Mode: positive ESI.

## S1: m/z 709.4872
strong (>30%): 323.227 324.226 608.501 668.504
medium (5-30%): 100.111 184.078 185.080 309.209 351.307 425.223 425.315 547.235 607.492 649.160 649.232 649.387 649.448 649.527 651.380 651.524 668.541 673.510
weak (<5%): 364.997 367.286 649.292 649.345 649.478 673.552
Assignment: Unassigned. tR 185 s.

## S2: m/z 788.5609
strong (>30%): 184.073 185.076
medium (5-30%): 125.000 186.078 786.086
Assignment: Level 3: PC O-38:8 | C46H78NO7P | [M+H]+. Sum composition; the individual chains are not resolved. tR 413 s.
Assigned peaks: 125.000: C2H6O4P+; 184.073: C5H15NO4P+

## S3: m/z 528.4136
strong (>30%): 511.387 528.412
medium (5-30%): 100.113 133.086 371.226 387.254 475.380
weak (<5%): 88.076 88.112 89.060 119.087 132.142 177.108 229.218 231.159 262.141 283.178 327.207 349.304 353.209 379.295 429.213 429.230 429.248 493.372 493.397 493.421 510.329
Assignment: Composition C26H58NO9+; not identified further. Likely class: Organooxygen compounds. (p = 0.98). tR 64 s.
Assigned peaks: 89.060: C4H9O2+; 133.086: C6H13O3+; 229.218: C14H29O2+; 231.159: C12H23O4+; 371.226: C16H35O9+; 493.372: C26H53O8+ (H2O + NH3 lost); 511.387: C26H55O9+ (NH3 lost); 528.412: C26H58NO9+ (precursor)

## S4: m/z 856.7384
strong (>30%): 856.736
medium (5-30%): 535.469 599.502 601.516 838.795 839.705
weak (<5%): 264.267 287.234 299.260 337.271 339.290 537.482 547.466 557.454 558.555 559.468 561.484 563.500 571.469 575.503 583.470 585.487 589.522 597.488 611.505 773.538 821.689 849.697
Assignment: Composition C54H98NO6+; not identified further. (p = 1.00). tR 595 s.
Assigned peaks: 264.267: C18H34N+; 299.260: C18H35O3+; 339.290: C21H39O3+; 535.469: C34H63O4+; 557.454: C36H61O4+; 563.500: C36H67O4+; 575.503: C37H67O4+; 583.470: C38H63O4+; 585.487: C38H65O4+; 589.522: C38H69O4+; 597.488: C39H65O4+; 599.502: C39H67O4+; 601.516: C39H69O4+; 611.505: C40H67O4+; 856.736: C54H98NO6+ (precursor)

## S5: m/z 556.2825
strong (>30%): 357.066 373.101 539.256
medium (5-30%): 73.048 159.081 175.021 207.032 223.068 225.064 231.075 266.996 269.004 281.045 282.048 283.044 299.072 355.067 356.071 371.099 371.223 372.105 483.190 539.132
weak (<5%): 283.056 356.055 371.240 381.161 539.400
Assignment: Best formula C25H47N3O5S2 as [M+Na]+; not identified further. tR 177 s.
Assigned peaks: 159.081: C11H11O+; 175.021: C10H7OS+; 207.032: C7H11O5S+; 223.068: C8H12N2NaO4+; 357.066: C13H20NNaO5S2+•; 539.256: C25H44N2NaO5S2+ (NH3 lost)

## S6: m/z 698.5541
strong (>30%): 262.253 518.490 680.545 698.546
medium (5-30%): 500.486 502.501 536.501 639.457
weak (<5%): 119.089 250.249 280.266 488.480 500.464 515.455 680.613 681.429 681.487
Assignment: C40H75NO8, [M+H]+: HexCer 18:2;O2/16:0 or an isomer (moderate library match). tR 334 s.
Assigned peaks: 262.253: C18H32N+; 488.480: C33H62NO+; 502.501: C34H64NO+; 680.545: C40H74NO7+ (H2O lost)

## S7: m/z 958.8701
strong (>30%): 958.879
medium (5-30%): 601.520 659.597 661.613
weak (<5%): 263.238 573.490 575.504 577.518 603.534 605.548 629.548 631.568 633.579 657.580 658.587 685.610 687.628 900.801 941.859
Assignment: Tentative composition C61H116NO6+. tR 662 s.
Assigned peaks: 573.490: C37H65O4+; 575.504: C37H67O4+; 577.518: C37H69O4+; 601.520: C39H69O4+; 603.534: C39H71O4+; 629.548: C41H73O4+; 631.568: C41H75O4+; 657.580: C43H77O4+; 659.597: C43H79O4+; 661.613: C43H81O4+; 685.610: C45H81O4+; 687.628: C45H83O4+; 941.859: C61H113O6+ (NH3 lost); 958.879: C61H116NO6+ (precursor)

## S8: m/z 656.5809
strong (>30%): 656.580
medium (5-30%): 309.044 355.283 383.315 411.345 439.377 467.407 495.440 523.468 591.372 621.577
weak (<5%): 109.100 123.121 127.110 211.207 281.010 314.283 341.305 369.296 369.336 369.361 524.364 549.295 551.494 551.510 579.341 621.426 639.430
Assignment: Composition C39H78NO6+; not identified further. (p = 1.00). tR 521 s.
Assigned peaks: 341.305: C21H41O3+; 355.283: C21H39O4+; 383.315: C23H43O4+; 411.345: C25H47O4+; 439.377: C27H51O4+; 467.407: C29H55O4+; 495.440: C31H59O4+; 656.580: C39H78NO6+ (precursor)

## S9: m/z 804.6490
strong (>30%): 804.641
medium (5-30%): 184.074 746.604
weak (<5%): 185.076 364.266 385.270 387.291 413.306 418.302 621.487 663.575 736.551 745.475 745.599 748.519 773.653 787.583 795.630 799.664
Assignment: Fragments are those of a phosphatidylcholine. Mass fits PC 37:0, C45H90NO8P, as [M+H]+. tR 449 s.
Assigned peaks: 184.074: C5H15NO4P+; 385.270: C18H42O6P+; 387.291: C25H39O3+; 413.306: C27H41O3+; 621.487: C34H70O7P+; 746.604: C42H85NO7P+ (C3H6O lost); 804.641: C45H91NO8P+ (precursor)

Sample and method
Species: Homo sapiens
Sample metadata: treatment: rest; clinical group: scleroderma, high risk, borderline pulmonary pressures; method: reversed-phase LC-MS, positive mode, QTOF; material: plasma
Study: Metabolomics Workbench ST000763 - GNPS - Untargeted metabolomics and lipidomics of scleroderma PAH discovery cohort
